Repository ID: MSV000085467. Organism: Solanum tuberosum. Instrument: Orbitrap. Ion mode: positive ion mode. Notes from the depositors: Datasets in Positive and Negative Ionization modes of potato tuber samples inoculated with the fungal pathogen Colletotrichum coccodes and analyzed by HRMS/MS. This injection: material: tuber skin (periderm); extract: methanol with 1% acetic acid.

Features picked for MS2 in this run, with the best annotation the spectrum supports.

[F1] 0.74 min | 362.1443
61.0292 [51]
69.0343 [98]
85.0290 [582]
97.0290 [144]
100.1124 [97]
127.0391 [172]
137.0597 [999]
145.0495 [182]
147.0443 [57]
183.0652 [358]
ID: The ion is C15H24NO9+. Confidence 1.00.
Peak formulas, by exact mass: 61.0292 = C2H5O2+; 69.0343 = C4H5O+; 85.0290 = C4H5O2+; 97.0290 = C5H5O2+; 127.0391 = C6H7O3+; 137.0597 = C8H9O2+; 145.0495 = C6H9O4+; 147.0443 = C9H7O2+; 183.0652 = C9H11O4+

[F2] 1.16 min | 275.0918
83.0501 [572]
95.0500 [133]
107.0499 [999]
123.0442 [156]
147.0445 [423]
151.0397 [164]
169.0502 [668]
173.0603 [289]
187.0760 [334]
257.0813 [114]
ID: The ion is C15H15O5+. Confidence 0.99.
Peak formulas, by exact mass: 83.0501 = C5H7O+; 95.0500 = C6H7O+; 107.0499 = C7H7O+; 123.0442 = C7H7O2+; 147.0445 = C9H7O2+; 151.0397 = C8H7O3+; 169.0502 = C8H9O4+; 173.0603 = C11H9O2+; 187.0760 = C12H11O2+ (loss of C3H4O3); 257.0813 = C15H13O4+ (loss of H2O)

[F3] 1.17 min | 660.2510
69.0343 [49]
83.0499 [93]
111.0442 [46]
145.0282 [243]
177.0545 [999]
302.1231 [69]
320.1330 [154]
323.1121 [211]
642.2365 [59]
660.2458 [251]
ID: The ion is C29H42NO16+. Confidence 0.94.
Peak formulas, by exact mass: 69.0343 = C4H5O+; 83.0499 = C5H7O+; 111.0442 = C6H7O2+; 145.0282 = C9H5O2+; 177.0545 = C10H9O3+; 302.1231 = C13H20NO7+; 323.1121 = C16H19O7+; 660.2458 = C29H42NO16+ (precursor)

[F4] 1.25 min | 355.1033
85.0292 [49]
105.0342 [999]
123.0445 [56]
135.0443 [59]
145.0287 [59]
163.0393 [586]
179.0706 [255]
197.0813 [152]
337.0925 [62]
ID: The ion is C16H19O9+. Class: Organooxygen compounds. May be an in-source fragment. Confidence 1.00.
Peak formulas, by exact mass: 85.0292 = C4H5O2+; 105.0342 = C7H5O+; 123.0445 = C7H7O2+; 135.0443 = C8H7O2+; 145.0287 = C9H5O2+; 163.0393 = C9H7O3+; 179.0706 = C10H11O3+; 197.0813 = C10H13O4+; 337.0925 = C16H17O8+ (loss of H2O)

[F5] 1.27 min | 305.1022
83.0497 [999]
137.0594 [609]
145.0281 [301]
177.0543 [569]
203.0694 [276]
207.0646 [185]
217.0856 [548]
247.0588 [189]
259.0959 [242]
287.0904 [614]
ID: The ion is C16H17O6+. Confidence 0.97.
Peak formulas, by exact mass: 83.0497 = C5H7O+; 137.0594 = C8H9O2+; 145.0281 = C9H5O2+; 177.0543 = C10H9O3+; 207.0646 = C11H11O4+ (loss of C5H6O2); 217.0856 = C13H13O3+ (loss of C3H4O3); 259.0959 = C15H15O4+ (loss of CH2O2)
